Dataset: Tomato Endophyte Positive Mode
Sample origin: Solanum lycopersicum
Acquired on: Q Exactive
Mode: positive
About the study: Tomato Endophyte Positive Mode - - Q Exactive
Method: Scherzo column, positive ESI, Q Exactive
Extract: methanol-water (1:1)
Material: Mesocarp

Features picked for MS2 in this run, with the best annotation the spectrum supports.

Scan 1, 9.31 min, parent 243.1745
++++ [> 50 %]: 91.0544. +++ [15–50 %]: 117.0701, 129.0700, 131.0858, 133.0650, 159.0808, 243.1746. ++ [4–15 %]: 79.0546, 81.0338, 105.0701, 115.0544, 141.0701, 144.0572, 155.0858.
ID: Composition C17H23O+; not identified further. (p = 1.00)

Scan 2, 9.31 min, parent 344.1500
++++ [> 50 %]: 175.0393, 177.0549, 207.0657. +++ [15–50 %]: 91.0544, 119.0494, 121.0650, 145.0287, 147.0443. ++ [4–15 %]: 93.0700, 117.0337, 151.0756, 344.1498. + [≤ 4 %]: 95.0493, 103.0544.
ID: Composition C19H22NO5+; not identified further. Class: Cinnamic acids and derivatives. (p = 1.00)

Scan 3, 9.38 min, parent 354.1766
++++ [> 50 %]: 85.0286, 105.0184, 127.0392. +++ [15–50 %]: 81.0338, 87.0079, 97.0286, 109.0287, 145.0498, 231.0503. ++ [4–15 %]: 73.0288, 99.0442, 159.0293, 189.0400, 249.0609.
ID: C14H28NO9+; most likely C14H24O9 as [M+NH4]+. No structure assigned. Class: Fatty Acyls. (p = 1.00).
Possible structures for C14H24O9 [M+NH4]+ (probability): CC(C)CCOC1OC(COC(=O)CC(=O)O)C(O)C(O)C1O (in silico): 7%; CCCCCOC1OC(COC(=O)CC(=O)O)C(O)C(O)C1O (in silico): 5%; other: 88%

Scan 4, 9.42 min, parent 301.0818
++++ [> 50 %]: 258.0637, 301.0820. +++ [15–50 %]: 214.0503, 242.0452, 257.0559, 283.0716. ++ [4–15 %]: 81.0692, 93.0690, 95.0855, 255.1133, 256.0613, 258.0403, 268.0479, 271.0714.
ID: Ion formula probably C15H13N2O5+. (p = 0.51)

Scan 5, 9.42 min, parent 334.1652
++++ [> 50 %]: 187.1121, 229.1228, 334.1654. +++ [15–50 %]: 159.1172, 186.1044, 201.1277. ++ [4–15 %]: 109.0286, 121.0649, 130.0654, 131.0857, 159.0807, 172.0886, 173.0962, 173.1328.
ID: C18H24NO5+; most likely C18H23NO5 as [M+H]+. No structure assigned. Class: Prenol lipids. (p = 0.93)

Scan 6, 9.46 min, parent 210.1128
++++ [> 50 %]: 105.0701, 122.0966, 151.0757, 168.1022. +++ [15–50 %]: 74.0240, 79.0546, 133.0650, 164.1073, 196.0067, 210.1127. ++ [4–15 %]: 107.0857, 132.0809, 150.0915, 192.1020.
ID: C11H16NO3+; most likely C11H15NO3 as [M+H]+. No structure assigned. Class: Carboxylic acids and derivatives. (p = 0.92).
Possible structures for C11H15NO3 [M+H]+ (probability): 2-acetamido-3-cyclohexa-1,4-dien-1-ylpropanoic acid, CC(=O)NC(CC1=CCC=CC1)C(=O)O: 39%; 2-acetamido-4-methylideneocta-5,7-dienoic acid, C=CC=CC(=C)CC(NC(C)=O)C(=O)O: 5%; other: 56%

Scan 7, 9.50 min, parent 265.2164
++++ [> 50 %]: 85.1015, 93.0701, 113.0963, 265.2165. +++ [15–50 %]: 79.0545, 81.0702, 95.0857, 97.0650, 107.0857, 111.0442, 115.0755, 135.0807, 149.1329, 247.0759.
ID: Precursor ion composition C17H29O2+; no structure assigned.

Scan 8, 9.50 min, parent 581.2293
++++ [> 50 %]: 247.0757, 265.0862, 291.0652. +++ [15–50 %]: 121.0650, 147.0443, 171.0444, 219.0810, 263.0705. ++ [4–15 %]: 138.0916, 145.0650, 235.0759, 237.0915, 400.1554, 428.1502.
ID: C34H33N2O7+; most likely C34H32N2O7 as [M+H]+. No structure assigned. Class: 2-arylbenzofuran flavonoids. (p = 0.95).
Possible structures for C34H32N2O7 [M+H]+ (probability): O=C(C=Cc1ccc2c(c1)C(C(=O)NCC(O)c1ccc(O)cc1)C(c1ccc(O)cc1)O2)NCCc1ccc(O)cc1 (in silico): 11%; O=C(C=Cc1ccc2c(c1)C(C(=O)NCCc1ccc(O)cc1)C(c1ccc(O)cc1)O2)NCC(O)c1ccc(O)cc1 (in silico): 5%; other: 84%

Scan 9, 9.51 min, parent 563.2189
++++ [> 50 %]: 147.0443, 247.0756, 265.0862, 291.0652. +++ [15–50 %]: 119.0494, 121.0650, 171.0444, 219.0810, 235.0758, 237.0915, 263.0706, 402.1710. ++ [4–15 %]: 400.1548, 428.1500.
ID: C34H31N2O6+; most likely C34H30N2O6 as [M+H]+. No structure assigned. Class: 2-arylbenzofuran flavonoids. (p = 0.97).
Possible structures for C34H30N2O6 [M+H]+ (probability): O=C(C=Cc1ccc2c(c1)C(C(=O)NC=Cc1ccc(O)cc1)C(c1ccc(O)cc1)O2)NCCc1ccc(O)cc1 (in silico): 19%; other: 81%

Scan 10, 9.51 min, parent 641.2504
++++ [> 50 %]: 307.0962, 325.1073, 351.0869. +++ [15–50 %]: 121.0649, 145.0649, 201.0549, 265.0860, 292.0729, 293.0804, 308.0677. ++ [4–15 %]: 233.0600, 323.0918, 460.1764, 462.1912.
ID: C36H37N2O9+; most likely C36H36N2O9 as [M+H]+. No structure assigned. Class: 2-arylbenzofuran flavonoids. (p = 0.99).
Possible structures for C36H36N2O9 [M+H]+ (probability): COc1cc(C2Oc3c(OC)cc(C=CC(=O)NCC(O)c4ccc(O)cc4)cc3C2C(=O)NCCc2ccc(O)cc2)ccc1O (in silico): 6%; COc1cc(C2Oc3c(OC)cc(C=CC(=O)NCCc4ccc(O)cc4)cc3C2C(=O)NCC(O)c2ccc(O)cc2)ccc1O (in silico): 6%; other: 88%

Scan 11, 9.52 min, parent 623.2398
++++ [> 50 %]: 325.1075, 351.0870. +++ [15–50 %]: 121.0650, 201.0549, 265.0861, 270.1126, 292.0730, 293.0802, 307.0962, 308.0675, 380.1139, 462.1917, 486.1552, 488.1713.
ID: C36H35N2O8+; most likely C36H34N2O8 as [M+H]+. No structure assigned. Class: 2-arylbenzofuran flavonoids. (p = 0.98)

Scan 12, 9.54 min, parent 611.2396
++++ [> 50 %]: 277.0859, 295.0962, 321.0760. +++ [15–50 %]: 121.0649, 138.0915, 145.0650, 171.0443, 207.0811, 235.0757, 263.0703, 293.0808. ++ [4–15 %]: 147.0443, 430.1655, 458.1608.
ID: C35H35N2O8+; most likely C35H34N2O8 as [M+H]+. No structure assigned. Class: 2-arylbenzofuran flavonoids. (p = 0.99).
Possible structures for C35H34N2O8 [M+H]+ (probability): COc1cc(C2Oc3ccc(C=CC(=O)NCCc4ccc(O)cc4)cc3C2C(=O)NCC(O)c2ccc(O)cc2)ccc1O (in silico): 6%; COc1cc(C2Oc3ccc(C=CC(=O)NCC(O)c4ccc(O)cc4)cc3C2C(=O)NCCc2ccc(O)cc2)ccc1O (in silico): 5%; other: 89%

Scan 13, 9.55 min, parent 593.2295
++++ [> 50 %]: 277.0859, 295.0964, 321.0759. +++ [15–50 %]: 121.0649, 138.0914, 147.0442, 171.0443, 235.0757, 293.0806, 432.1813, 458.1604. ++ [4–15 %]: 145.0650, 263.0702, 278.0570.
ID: C35H33N2O7+; most likely C35H32N2O7 as [M+H]+. No structure assigned. Class: 2-arylbenzofuran flavonoids. (p = 0.95)

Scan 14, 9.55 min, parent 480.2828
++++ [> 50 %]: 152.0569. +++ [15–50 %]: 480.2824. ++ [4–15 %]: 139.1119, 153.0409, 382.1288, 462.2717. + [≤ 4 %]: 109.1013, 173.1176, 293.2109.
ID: C23H38N5O6+; most likely C23H37N5O6 as [M+H]+. No structure assigned. (p = 0.97)

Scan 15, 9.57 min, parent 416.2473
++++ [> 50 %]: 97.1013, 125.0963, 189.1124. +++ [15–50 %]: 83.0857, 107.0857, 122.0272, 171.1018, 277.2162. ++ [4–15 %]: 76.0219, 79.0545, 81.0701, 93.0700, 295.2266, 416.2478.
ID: C21H38NO5S+; most likely C21H37NO5S as [M+H]+. No structure assigned. (p = 0.70).
Possible structures for C21H37NO5S [M+H]+ (probability): CCCCCC=CC(CC(=O)CCCCCCCC(=O)O)SCC(N)C(=O)O (in silico): 15%; other: 85%

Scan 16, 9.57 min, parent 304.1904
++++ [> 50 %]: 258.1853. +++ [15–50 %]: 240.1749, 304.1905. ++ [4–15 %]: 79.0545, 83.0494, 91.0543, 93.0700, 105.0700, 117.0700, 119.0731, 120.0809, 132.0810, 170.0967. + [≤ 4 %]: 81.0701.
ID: Composition C18H26NO3+; not identified further. (p = 0.92)

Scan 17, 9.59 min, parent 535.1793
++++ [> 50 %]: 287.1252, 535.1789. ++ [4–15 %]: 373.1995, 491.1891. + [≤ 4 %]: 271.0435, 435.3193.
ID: C24H32NaO12+; most likely C24H32O12 as [M+Na]+. No structure assigned. (p = 0.99)

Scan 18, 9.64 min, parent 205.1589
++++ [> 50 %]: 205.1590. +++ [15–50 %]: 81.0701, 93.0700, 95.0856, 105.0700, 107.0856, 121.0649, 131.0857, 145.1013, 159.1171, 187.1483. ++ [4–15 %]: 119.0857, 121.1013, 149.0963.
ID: Composition C14H21O+; not identified further. (p = 1.00)

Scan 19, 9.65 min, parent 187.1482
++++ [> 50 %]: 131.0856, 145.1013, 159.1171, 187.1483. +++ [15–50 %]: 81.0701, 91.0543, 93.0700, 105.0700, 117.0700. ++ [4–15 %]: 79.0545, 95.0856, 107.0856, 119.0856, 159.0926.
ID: Composition C14H19+; not identified further. (p = 1.00)

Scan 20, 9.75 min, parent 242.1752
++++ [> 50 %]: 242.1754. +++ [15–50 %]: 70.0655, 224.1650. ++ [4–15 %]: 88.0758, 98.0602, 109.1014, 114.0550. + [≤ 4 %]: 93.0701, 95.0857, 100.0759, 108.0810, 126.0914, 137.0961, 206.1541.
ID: Composition C13H24NO3+; not identified further. (p = 1.00)

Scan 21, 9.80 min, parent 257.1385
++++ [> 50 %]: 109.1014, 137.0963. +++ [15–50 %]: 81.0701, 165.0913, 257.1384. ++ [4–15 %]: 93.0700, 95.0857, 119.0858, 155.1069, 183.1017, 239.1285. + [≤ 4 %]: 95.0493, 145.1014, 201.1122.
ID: Composition C13H21O5+; not identified further. (p = 0.96)

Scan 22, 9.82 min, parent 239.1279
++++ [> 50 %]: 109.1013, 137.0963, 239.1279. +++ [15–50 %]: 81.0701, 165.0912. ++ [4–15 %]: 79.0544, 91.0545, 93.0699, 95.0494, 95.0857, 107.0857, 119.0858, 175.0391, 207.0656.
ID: Composition C13H19O4+; not identified further. (p = 1.00)

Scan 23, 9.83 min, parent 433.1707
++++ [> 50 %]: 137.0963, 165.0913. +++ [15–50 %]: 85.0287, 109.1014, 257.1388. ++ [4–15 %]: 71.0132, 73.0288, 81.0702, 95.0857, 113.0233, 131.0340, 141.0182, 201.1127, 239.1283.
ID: Ion formula probably C19H29O11+. (p = 0.56)

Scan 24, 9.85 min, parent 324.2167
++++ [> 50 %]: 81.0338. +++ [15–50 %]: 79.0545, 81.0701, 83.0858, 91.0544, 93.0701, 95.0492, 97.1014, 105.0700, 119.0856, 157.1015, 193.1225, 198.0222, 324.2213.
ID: Composition C18H30NO4+; not identified further. (p = 0.99)

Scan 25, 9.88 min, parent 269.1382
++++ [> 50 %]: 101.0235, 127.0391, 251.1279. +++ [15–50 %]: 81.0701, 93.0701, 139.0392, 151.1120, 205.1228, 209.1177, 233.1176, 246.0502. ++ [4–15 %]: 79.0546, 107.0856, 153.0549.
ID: Composition C14H21O5+; not identified further. (p = 0.99)

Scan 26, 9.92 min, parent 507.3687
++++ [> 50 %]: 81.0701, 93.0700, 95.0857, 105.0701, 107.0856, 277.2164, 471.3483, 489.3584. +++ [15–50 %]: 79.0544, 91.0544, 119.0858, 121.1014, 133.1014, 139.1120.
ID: Composition C30H51O6+; not identified further. (p = 0.98)

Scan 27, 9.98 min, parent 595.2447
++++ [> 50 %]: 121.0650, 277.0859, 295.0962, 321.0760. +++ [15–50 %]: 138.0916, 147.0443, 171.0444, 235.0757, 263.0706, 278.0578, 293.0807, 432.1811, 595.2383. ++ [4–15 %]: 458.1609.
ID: C35H35N2O7+; most likely C35H34N2O7 as [M+H]+. No structure assigned. Class: 2-arylbenzofuran flavonoids. (p = 0.99).
Possible structures for C35H34N2O7 [M+H]+ (probability): COc1cc(C2Oc3ccc(C=CC(=O)NCCc4ccc(O)cc4)cc3C2C(=O)NCCc2ccc(O)cc2)ccc1O: 48%; other: 52%

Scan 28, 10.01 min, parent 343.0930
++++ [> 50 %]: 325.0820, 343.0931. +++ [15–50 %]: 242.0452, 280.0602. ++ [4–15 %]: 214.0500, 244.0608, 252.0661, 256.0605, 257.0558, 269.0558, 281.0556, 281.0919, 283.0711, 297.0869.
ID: C17H15N2O6+; most likely C17H14N2O6 as [M+H]+. No structure assigned. (p = 0.89)

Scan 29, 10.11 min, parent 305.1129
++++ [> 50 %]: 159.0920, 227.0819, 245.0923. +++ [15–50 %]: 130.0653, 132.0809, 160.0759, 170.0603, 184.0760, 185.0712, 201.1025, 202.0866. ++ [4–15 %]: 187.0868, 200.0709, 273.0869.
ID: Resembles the [M+H]+ spectrum of 3-hydroxybutyroyl tryptophan (CC(O)CC(=O)NC(Cc1c[nH]c2ccccc12)C(=O)O, m/z 291.1339); the precursor differs by +O -H2. 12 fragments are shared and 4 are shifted. So [M+H]+ of C15H16N2O5. Treat the relationship as a lead only.

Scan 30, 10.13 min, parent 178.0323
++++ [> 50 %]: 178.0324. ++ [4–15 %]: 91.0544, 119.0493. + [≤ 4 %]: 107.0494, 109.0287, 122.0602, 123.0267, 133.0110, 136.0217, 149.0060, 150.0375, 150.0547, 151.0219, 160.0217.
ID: Composition C9H8NOS+; not identified further. (p = 0.91)
